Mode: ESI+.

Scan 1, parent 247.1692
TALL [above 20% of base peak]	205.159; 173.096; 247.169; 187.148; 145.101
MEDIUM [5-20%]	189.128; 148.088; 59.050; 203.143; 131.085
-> Ion formula C16H23O2+; adduct and structure open. Confidence 1.00. Eluted at 379 s.
Assigned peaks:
- m/z 59.050 C3H7O+
- m/z 131.085 C10H11+
- m/z 145.101 C11H13+
- m/z 148.088 C10H12O+•
- m/z 173.096 C12H13O+
- m/z 187.148 C14H19+
- m/z 189.128 C13H17O+
- m/z 203.143 C14H19O+
- m/z 205.159 C14H21O+
- m/z 247.169 precursor

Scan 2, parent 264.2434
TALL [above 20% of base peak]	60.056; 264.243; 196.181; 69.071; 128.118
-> Ion C16H30N3+, likely [M+H]+ of C16H29N3; structure open. Confidence 0.95. Eluted at 401 s.
Assigned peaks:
- m/z 69.071 C5H9+
- m/z 128.118 C6H14N3+
- m/z 196.181 C11H22N3+
- m/z 264.243 precursor
Ranked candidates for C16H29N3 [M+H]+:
- 1,2,3-tris(3-methylbut-2-enyl)guanidine, CC(C)=CCN=C(NCC=C(C)C)NCC=C(C)C, p=15%
- CC(C)=CCNC(=N)N(CC=C(C)C)CC=C(C)C (in silico), p=4%
- something else, p=81%

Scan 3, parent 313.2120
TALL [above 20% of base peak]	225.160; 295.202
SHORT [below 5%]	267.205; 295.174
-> Ion formula C16H29N2O4+; adduct and structure open. Confidence 0.98. Eluted at 404 s.
Assigned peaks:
- m/z 225.160 C12H21N2O2+
- m/z 295.202 C16H27N2O3+

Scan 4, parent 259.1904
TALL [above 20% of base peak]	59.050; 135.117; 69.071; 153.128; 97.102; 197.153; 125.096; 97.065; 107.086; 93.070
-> Ion formula C14H27O4+; adduct and structure open. Confidence 0.97. Eluted at 389 s.
Assigned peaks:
- m/z 59.050 C3H7O+
- m/z 69.071 C5H9+
- m/z 93.070 C7H9+
- m/z 97.065 C6H9O+
- m/z 97.102 C7H13+
- m/z 107.086 C8H11+
- m/z 125.096 C8H13O+
- m/z 135.117 C10H15+
- m/z 153.128 C10H17O+
- m/z 197.153 C12H21O2+
Ranked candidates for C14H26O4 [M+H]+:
- C=CCCCCCCCC(=O)OCCOCCO (in silico), p=13%
- 1,4,7-trioxacycloheptadecan-8-one, O=C1CCCCCCCCCOCCOCCO1, p=4%
- something else, p=83%

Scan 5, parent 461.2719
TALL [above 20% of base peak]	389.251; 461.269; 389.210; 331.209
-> No annotation. Eluted at 383 s.

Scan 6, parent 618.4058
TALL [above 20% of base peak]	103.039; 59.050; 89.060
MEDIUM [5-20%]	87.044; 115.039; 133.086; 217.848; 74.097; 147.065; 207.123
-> Ion C28H60NO13+, likely [M+NH4]+ of C28H56O13; structure open. Confidence 0.96. Eluted at 383 s.
Assigned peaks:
- m/z 59.050 C3H7O+
- m/z 87.044 C4H7O2+
- m/z 89.060 C4H9O2+
- m/z 103.039 C4H7O3+
- m/z 115.039 C5H7O3+
- m/z 133.086 C6H13O3+
- m/z 147.065 C6H11O4+
- m/z 207.123 C9H19O5+

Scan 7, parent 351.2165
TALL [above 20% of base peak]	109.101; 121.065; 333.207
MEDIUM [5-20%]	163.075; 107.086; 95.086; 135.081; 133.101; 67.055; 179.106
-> Ion formula C20H31O5+; adduct and structure open. Confidence 1.00. Eluted at 401 s.
Assigned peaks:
- m/z 67.055 C5H7+
- m/z 95.086 C7H11+
- m/z 107.086 C8H11+
- m/z 109.101 C8H13+
- m/z 121.065 C8H9O+
- m/z 133.101 C10H13+
- m/z 135.081 C9H11O+
- m/z 163.075 C10H11O2+
- m/z 179.106 C11H15O2+
- m/z 333.207 C20H29O4+

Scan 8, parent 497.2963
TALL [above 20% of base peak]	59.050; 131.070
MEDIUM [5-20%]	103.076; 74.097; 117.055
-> Ion formula C23H45O11+; adduct and structure open. Confidence 0.91. Eluted at 406 s.
Assigned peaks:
- m/z 59.050 C3H7O+
- m/z 103.076 C5H11O2+
- m/z 117.055 C5H9O3+
- m/z 131.070 C6H11O3+

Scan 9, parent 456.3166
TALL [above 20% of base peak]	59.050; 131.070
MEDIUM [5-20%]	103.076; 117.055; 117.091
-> Ion C21H46NO9+, likely [M+NH4]+ of C21H42O9; structure open. Confidence 0.97. Eluted at 385 s.
Assigned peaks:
- m/z 59.050 C3H7O+
- m/z 103.076 C5H11O2+
- m/z 117.055 C5H9O3+
- m/z 117.091 C6H13O2+
- m/z 131.070 C6H11O3+
Ranked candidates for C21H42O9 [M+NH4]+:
- CC(O)COC(C)COC(C)COC(C)COC(C)COC(C)COC(C)C(=O)O (in silico), p=6%
- CC(O)COC(C)COC(C)COC(C)COC(C)COC(C)COCCC(=O)O, p=4%
- something else, p=90%

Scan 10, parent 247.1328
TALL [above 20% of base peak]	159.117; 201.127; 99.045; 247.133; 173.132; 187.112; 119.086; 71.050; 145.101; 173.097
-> Ion formula C15H19O3+; adduct and structure open. Confidence 1.00. Eluted at 403 s.
Assigned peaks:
- m/z 71.050 C4H7O+
- m/z 99.045 C5H7O2+
- m/z 119.086 C9H11+
- m/z 145.101 C11H13+
- m/z 159.117 C12H15+
- m/z 173.097 C12H13O+
- m/z 173.132 C13H17+
- m/z 187.112 C13H15O+
- m/z 201.127 C14H17O+
- m/z 247.133 precursor

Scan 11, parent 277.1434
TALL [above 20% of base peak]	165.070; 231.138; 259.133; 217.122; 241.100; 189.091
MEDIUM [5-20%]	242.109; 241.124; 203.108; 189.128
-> Ion formula C16H21O4+; adduct and structure open. Confidence 1.00. Eluted at 387 s.
Assigned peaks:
- m/z 165.070 C13H9+
- m/z 189.091 C12H13O2+
- m/z 189.128 C13H17O+
- m/z 203.108 C13H15O2+
- m/z 217.122 C14H17O2+
- m/z 231.138 C15H19O2+
- m/z 259.133 C16H19O3+
Ranked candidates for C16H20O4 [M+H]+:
- CC1=C(C)C(=O)C(CCC2(C)CCC(=O)O2)=C(C)C1=O, p=9%
- CC(=CCC1=C(C)C(=O)C(C)=C(C)C1=O)CCC(=O)O, p=5%
- CC1=C2CC3(C)C(=CC(O)C(O)C3C)C(C)=C2OC1=O, p=4%
- something else, p=82%

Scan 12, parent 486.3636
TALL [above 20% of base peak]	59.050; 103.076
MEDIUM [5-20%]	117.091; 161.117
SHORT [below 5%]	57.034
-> Ion C23H52NO9+, likely [M+NH4]+ of C23H48O9; structure open. Confidence 0.97. Eluted at 382 s.
Assigned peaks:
- m/z 57.034 C3H5O+
- m/z 59.050 C3H7O+
- m/z 103.076 C5H11O2+
- m/z 117.091 C6H13O2+
- m/z 161.117 C8H17O3+
Ranked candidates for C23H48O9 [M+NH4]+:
- CC(O)COC(C)COC(C)COC(C)COC(C)COC(C)COC(C)COCCO (in silico), p=9%
- CC(CO)OCC(C)OCC(C)OCC(C)OCC(C)OCC(C)OCC(C)OCCO (in silico), p=3%
- something else, p=88%

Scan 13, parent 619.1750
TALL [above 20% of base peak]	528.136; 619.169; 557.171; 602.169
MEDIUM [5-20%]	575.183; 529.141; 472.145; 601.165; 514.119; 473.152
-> No confident match or formula. Eluted at 396 s.

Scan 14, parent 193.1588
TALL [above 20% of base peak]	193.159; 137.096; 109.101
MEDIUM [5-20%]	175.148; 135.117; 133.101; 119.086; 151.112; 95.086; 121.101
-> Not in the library, but it fragments like Cashmeran (CC1C(C)(C)C2=C(C(=O)CCC2)C1(C)C) offset by -14.0157 = -CH2. Likely C13H20O, observed as [M+H]+. Probably one CH2 fewer (demethylated form or lower homolog); the site is not known. The link is tentative. Eluted at 396 s.
Assigned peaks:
- m/z 95.086 C7H11+
- m/z 109.101 C8H13+
- m/z 119.086 C9H11+
- m/z 121.101 C9H13+
- m/z 133.101 C10H13+
- m/z 135.117 C10H15+
- m/z 137.096 C9H13O+
- m/z 151.112 C10H15O+
- m/z 175.148 C13H19+
- m/z 193.159 precursor

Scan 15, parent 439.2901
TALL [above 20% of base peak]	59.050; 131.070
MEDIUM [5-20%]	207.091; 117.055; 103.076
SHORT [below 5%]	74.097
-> Ion C21H43O9+, likely [M+H]+ of C21H42O9; structure open. Confidence 0.92. Eluted at 381 s.
Assigned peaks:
- m/z 59.050 C3H7O+
- m/z 103.076 C5H11O2+
- m/z 117.055 C5H9O3+
- m/z 131.070 C6H11O3+
Ranked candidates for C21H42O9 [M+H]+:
- CC(O)COC(C)COC(C)COC(C)COC(C)COC(C)COC(C)C(=O)O (in silico), p=17%
- CC(O)COC(C)COC(C)COC(C)COC(C)COC(C)COCCC(=O)O, p=8%
- something else, p=75%

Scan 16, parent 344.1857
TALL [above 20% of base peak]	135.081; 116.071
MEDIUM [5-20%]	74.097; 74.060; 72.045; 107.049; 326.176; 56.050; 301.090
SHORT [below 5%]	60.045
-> Ion formula C20H26NO4+; adduct and structure open. Confidence 1.00. Eluted at 402 s.
Assigned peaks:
- m/z 56.050 C3H6N+
- m/z 60.045 C2H6NO+
- m/z 72.045 C3H6NO+
- m/z 74.060 C3H8NO+
- m/z 74.097 C4H12N+
- m/z 107.049 C7H7O+
- m/z 116.071 C5H10NO2+
- m/z 135.081 C9H11O+
- m/z 326.176 C20H24NO3+

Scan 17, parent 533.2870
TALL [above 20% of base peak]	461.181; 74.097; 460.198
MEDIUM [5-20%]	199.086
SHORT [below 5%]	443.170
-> No annotation. Eluted at 386 s.

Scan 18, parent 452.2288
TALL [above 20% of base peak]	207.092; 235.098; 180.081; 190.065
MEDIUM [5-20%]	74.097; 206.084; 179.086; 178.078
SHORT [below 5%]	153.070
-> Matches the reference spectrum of Valeryl-4-hydroxyvalsartan. Formula C24H29N5O4, ion [M+H]+, structure N(Cc1ccc(-c2ccccc2-c2nn[nH]n2)cc1)(C(=O)CCC(C)O)C(C(=O)O)C(C)C. Eluted at 391 s.
Assigned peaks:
- m/z 153.070 C12H9+
- m/z 179.086 C14H11+
- m/z 180.081 C13H10N+
- m/z 190.065 C14H8N+
- m/z 206.084 C14H10N2+•
- m/z 207.092 C14H11N2+

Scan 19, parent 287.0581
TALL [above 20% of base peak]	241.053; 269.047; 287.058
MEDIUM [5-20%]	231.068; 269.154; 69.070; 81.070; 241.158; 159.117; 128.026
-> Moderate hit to Oxazepam, O=C1Nc2ccc(Cl)cc2C(c2ccccc2)=NC1O; C15H11ClN2O2 as [M+H]+. The formula is firmer than the structure. Eluted at 396 s.
Assigned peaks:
- m/z 128.026 C6H7ClN+
- m/z 241.053 C14H10ClN2+
- m/z 269.047 C15H10ClN2O+
- m/z 287.058 precursor

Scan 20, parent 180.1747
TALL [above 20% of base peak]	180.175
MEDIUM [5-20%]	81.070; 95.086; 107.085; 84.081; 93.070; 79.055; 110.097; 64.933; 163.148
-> Ion formula C12H22N+; adduct and structure open. Confidence 1.00. Eluted at 407 s.
Assigned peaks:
- m/z 79.055 C6H7+
- m/z 81.070 C6H9+
- m/z 84.081 C5H10N+
- m/z 93.070 C7H9+
- m/z 95.086 C7H11+
- m/z 107.085 C8H11+
- m/z 110.097 C7H12N+
- m/z 163.148 C12H19+
- m/z 180.175 precursor

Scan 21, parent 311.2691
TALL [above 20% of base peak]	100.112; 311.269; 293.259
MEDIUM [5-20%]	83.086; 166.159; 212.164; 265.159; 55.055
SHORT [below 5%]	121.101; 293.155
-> Ion formula C18H35N2O2+; adduct and structure open. Confidence 0.99. Eluted at 391 s.
Assigned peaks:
- m/z 55.055 C4H7+
- m/z 83.086 C6H11+
- m/z 100.112 C6H14N+
- m/z 121.101 C9H13+
- m/z 166.159 C11H20N+
- m/z 212.164 C12H22NO2+
- m/z 293.259 C18H33N2O+
- m/z 311.269 precursor

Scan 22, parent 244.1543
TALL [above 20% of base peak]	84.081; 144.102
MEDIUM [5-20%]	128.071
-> Ion formula C12H22NO4+; adduct and structure open. Confidence 1.00. Eluted at 403 s.
Assigned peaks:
- m/z 84.081 C5H10N+
- m/z 128.071 C6H10NO2+
- m/z 144.102 C7H14NO2+

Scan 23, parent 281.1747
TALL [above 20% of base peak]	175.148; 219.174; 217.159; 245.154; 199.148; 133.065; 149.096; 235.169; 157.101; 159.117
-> Ion C16H25O4+, likely [M+H]+ of C16H24O4; structure open. Confidence 0.96. Eluted at 408 s.
Assigned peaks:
- m/z 133.065 C9H9O+
- m/z 149.096 C10H13O+
- m/z 159.117 C12H15+
- m/z 175.148 C13H19+
- m/z 199.148 C15H19+
- m/z 217.159 C15H21O+
- m/z 219.174 C15H23O+
- m/z 235.169 C15H23O2+
- m/z 245.154 C16H21O2+

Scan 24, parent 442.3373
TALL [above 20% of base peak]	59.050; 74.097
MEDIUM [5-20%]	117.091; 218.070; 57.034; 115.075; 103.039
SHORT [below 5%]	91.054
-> Ion formula C21H48NO8+; adduct and structure open. Likely class: Organooxygen compounds. Confidence 0.93. Eluted at 388 s.
Assigned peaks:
- m/z 57.034 C3H5O+
- m/z 59.050 C3H7O+
- m/z 91.054 C7H7+
- m/z 103.039 C4H7O3+
- m/z 115.075 C6H11O2+
- m/z 117.091 C6H13O2+

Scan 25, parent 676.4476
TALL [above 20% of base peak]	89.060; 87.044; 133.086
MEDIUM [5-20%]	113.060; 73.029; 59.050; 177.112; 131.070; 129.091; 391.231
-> Ion C31H66NO14+, likely [M+NH4]+ of C31H62O14; structure open. Confidence 0.97. Eluted at 382 s.
Assigned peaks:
- m/z 59.050 C3H7O+
- m/z 73.029 C3H5O2+
- m/z 87.044 C4H7O2+
- m/z 89.060 C4H9O2+
- m/z 113.060 C6H9O2+
- m/z 129.091 C7H13O2+
- m/z 131.070 C6H11O3+
- m/z 133.086 C6H13O3+
- m/z 177.112 C8H17O4+

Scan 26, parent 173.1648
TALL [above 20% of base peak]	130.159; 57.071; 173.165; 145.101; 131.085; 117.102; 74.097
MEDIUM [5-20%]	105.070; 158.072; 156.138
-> Ion C9H21N2O+, likely [M+H]+ of C9H20N2O; structure open. Likely class: Organic carbonic acids and derivatives. Confidence 0.97. Eluted at 384 s.
Assigned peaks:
- m/z 57.071 C4H9+
- m/z 74.097 C4H12N+
- m/z 117.102 C5H13N2O+
- m/z 130.159 C8H20N+
- m/z 156.138 C9H18NO+
- m/z 173.165 precursor
Ranked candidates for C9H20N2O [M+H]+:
- 1,1-dibutylurea, CCCCN(CCCC)C(N)=O, p=21%
- something else, p=79%

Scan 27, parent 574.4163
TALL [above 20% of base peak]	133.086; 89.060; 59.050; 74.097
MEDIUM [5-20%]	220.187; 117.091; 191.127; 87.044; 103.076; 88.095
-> Ion formula C27H60NO11+; adduct and structure open. Likely class: Organooxygen compounds. Confidence 0.96. Eluted at 396 s.
Assigned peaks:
- m/z 59.050 C3H7O+
- m/z 87.044 C4H7O2+
- m/z 89.060 C4H9O2+
- m/z 103.076 C5H11O2+
- m/z 117.091 C6H13O2+
- m/z 133.086 C6H13O3+
- m/z 191.127 C9H19O4+

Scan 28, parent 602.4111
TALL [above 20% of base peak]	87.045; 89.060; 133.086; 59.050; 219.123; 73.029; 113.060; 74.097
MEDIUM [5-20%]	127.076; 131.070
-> Ion formula C28H60NO12+; adduct and structure open. Likely class: Carboxylic acids and derivatives. Confidence 0.96. Eluted at 403 s.
Assigned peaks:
- m/z 59.050 C3H7O+
- m/z 73.029 C3H5O2+
- m/z 87.045 C4H7O2+
- m/z 89.060 C4H9O2+
- m/z 113.060 C6H9O2+
- m/z 127.076 C7H11O2+
- m/z 131.070 C6H11O3+
- m/z 133.086 C6H13O3+
- m/z 219.123 C10H19O5+

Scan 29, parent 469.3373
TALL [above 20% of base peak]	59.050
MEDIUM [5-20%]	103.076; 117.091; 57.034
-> Ion formula C23H49O9+; adduct and structure open. Another ion of the same compound would help confirm this. Confidence 0.94. Eluted at 379 s.
Assigned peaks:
- m/z 57.034 C3H5O+
- m/z 59.050 C3H7O+
- m/z 103.076 C5H11O2+
- m/z 117.091 C6H13O2+

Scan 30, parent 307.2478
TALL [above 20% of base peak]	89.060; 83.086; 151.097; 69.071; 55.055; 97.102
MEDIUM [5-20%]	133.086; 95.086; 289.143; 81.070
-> Ion C16H35O5+, likely [M+H]+ of C16H34O5; structure open. Confidence 0.96. Eluted at 406 s.
Assigned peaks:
- m/z 55.055 C4H7+
- m/z 69.071 C5H9+
- m/z 81.070 C6H9+
- m/z 83.086 C6H11+
- m/z 89.060 C4H9O2+
- m/z 95.086 C7H11+
- m/z 97.102 C7H13+
- m/z 133.086 C6H13O3+
- m/z 151.097 C6H15O4+
Ranked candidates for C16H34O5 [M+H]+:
- 10-[2-[2-(2-hydroxyethoxy)ethoxy]ethoxy]decan-1-ol, OCCCCCCCCCCOCCOCCOCCO (in silico), p=10%
- something else, p=90%

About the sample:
Source given for the study: environmental samples
Mass spectrometer: Q Exactive HF
Preparation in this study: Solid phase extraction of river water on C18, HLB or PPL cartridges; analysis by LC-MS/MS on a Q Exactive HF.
Material: river water dissolved organic matter
Extract: PPL solid phase extraction
Dataset: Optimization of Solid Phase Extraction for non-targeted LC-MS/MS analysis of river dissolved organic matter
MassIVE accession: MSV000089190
